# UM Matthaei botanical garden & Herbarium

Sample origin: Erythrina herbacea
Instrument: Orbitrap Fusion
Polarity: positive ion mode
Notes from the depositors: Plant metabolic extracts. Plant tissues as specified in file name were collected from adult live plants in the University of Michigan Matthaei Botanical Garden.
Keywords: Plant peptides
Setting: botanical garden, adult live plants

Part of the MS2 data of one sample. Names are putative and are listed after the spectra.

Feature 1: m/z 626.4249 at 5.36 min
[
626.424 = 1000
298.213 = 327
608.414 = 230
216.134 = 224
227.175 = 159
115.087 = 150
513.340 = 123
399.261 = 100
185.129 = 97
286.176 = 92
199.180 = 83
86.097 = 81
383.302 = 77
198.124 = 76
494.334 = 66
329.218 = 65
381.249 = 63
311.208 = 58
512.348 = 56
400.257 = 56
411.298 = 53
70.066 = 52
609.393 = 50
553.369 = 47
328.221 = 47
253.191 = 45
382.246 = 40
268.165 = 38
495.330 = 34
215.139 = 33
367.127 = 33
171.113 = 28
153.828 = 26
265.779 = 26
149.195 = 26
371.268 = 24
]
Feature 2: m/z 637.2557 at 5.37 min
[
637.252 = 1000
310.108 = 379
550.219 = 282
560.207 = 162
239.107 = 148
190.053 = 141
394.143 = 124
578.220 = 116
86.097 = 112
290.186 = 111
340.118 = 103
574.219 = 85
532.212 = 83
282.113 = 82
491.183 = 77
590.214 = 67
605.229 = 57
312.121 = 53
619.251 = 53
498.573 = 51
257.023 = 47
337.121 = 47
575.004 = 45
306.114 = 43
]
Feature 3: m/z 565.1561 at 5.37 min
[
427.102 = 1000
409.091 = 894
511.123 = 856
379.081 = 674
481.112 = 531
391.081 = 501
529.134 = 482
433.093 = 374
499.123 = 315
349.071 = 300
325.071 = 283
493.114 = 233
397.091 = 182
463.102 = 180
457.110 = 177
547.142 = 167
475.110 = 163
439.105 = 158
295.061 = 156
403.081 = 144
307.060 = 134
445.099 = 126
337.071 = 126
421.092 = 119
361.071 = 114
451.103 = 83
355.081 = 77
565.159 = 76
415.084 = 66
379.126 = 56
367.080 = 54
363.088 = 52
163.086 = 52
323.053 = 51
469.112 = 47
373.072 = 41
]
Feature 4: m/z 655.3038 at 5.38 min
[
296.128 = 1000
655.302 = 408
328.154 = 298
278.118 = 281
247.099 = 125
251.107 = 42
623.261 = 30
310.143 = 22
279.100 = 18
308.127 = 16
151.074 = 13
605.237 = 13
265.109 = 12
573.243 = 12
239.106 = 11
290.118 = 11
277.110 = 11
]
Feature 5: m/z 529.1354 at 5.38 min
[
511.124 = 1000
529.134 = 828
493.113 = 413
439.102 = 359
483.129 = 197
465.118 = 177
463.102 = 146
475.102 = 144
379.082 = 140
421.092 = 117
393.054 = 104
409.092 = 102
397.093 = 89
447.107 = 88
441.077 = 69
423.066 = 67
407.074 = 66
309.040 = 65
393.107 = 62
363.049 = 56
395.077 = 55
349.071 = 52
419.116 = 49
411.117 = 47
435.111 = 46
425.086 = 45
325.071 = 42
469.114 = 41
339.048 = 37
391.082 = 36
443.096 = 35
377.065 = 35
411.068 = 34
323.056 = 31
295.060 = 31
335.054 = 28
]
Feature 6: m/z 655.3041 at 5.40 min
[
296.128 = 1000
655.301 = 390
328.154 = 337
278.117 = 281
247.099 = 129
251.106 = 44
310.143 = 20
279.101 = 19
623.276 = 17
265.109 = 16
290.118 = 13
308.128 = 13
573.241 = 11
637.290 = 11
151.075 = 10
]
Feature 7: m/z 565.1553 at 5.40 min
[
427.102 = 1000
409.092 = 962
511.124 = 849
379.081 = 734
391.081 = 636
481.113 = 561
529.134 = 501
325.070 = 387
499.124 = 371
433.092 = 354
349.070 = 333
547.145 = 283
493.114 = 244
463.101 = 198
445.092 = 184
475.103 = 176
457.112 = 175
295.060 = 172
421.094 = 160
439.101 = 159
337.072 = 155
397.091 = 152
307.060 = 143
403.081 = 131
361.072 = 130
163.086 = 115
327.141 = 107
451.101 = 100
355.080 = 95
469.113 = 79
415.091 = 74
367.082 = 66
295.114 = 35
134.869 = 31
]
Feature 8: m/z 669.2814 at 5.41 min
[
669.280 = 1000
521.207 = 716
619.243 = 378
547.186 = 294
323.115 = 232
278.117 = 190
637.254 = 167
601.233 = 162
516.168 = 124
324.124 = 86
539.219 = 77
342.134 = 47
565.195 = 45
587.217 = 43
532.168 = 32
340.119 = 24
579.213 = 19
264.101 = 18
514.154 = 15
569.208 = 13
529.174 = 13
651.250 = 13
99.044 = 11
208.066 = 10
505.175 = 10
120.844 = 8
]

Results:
1 (626.4249): Ion C30H56N7O7+, likely [M+H]+ of C30H55N7O7; structure open. Estimated probability 0.94.
Peaks:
  626.424: precursor
  608.414: C30H54N7O6+ (H2O lost)
  513.340: C24H45N6O6+
  495.330: C24H43N6O5+
  494.334: C25H44N5O5+
  411.298: C23H41NO5+•
  400.257: C18H34N5O5+
  399.261: C19H35N4O5+
  383.302: C20H39N4O3+
  382.246: C18H32N5O4+
  329.218: C15H29N4O4+
  311.208: C15H27N4O3+
  298.213: C15H28N3O3+
  286.176: C13H24N3O4+
  268.165: C13H22N3O3+
  253.191: C14H25N2O2+
  227.175: C12H23N2O2+
  216.134: C9H18N3O3+
  215.139: C10H19N2O3+
  199.180: C11H23N2O+
  198.124: C9H16N3O2+
  185.129: C9H17N2O2+
  171.113: C8H15N2O2+
  115.087: C5H11N2O+
  86.097: C5H12N+
  70.066: C4H8N+
2 (637.2557): No annotation.
3 (565.1561): Putatively Isoschaftoside (C26H28O14, [M+H]+): O=c1cc(-c2ccc(O)cc2)oc2c(C3OC(CO)C(O)C(O)C3O)c(O)c(C3OCC(O)C(O)C3O)c(O)c12 Could also be Schaftoside (O=c1cc(-c2ccc(O)cc2)oc2c(C3OCC(O)C(O)C3O)c(O)c(C3OC(CO)C(O)C(O)C3O)c(O)c12).
Peaks:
  565.159: precursor
  529.134: C26H25O12+ (2 H2O lost)
  511.123: C26H23O11+ (3 H2O lost)
  499.123: C25H23O11+ (CH6O3 lost)
  493.114: C26H21O10+ (H8O4 lost)
  481.112: C25H21O10+ (CH8O4 lost)
  475.110: C19H23O14+ (C7H6 lost)
  463.102: C25H19O9+
  451.103: C24H19O9+
  445.099: C18H21O13+
  433.093: C24H17O8+
  427.102: C22H19O9+
  421.092: C23H17O8+
  403.081: C23H15O7+
  355.081: C19H15O7+
  337.071: C19H13O6+
  325.071: C18H13O6+
  307.060: C18H11O5+
4 (655.3038): No annotation.
5 (529.1354): The ion is best explained as C17H19F2N10O8+.
Peaks:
  529.134: precursor
  511.124: C17H17F2N10O7+ (H2O lost)
  493.113: C17H15F2N10O6+ (2 H2O lost)
  483.129: C16H17F2N10O6+ (CH2O2 lost)
  475.102: C14H15F2N9O8+•
  469.114: C15H15F2N10O6+ (C2H4O2 lost)
  465.118: C16H15F2N10O5+ (CH2O2 + H2O lost)
  463.102: C16H13F2N10O5+ (CH6O3 lost)
  447.107: C15H17F2N6O8+ (C2H2N4 lost)
  435.111: C14H15N10O7+ (C3H4F2O lost)
  411.117: C14H16FN8O6+
  407.074: C15H12FN6O7+
  397.093: C12H11F2N10O4+
  393.107: C14H14FN8O5+
  393.054: C12H9N8O8+
6 (655.3041): Not annotated.
7 (565.1553): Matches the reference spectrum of Isoschaftoside. Formula C26H28O14, ion [M+H]+, structure O=c1cc(-c2ccc(O)cc2)oc2c(C3OC(CO)C(O)C(O)C3O)c(O)c(C3OCC(O)C(O)C3O)c(O)c12. The isomer Schaftoside (O=c1cc(-c2ccc(O)cc2)oc2c(C3OCC(O)C(O)C3O)c(O)c(C3OC(CO)C(O)C(O)C3O)c(O)c12) fits about as well.
Peaks:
  529.134: C26H25O12+ (2 H2O lost)
  511.124: C26H23O11+ (3 H2O lost)
  499.124: C25H23O11+ (CH6O3 lost)
  493.114: C26H21O10+ (H8O4 lost)
  481.113: C25H21O10+ (CH8O4 lost)
  475.103: C26H19O9+ (H10O5 lost)
  469.113: C24H21O10+ (C2H8O4 lost)
  445.092: C25H17O8+
  433.092: C24H17O8+
  427.102: C22H19O9+
  403.081: C23H15O7+
  397.091: C21H17O8+
  367.082: C20H15O7+
  307.060: C18H11O5+
  295.060: C17H11O5+
8 (669.2814): Unassigned.
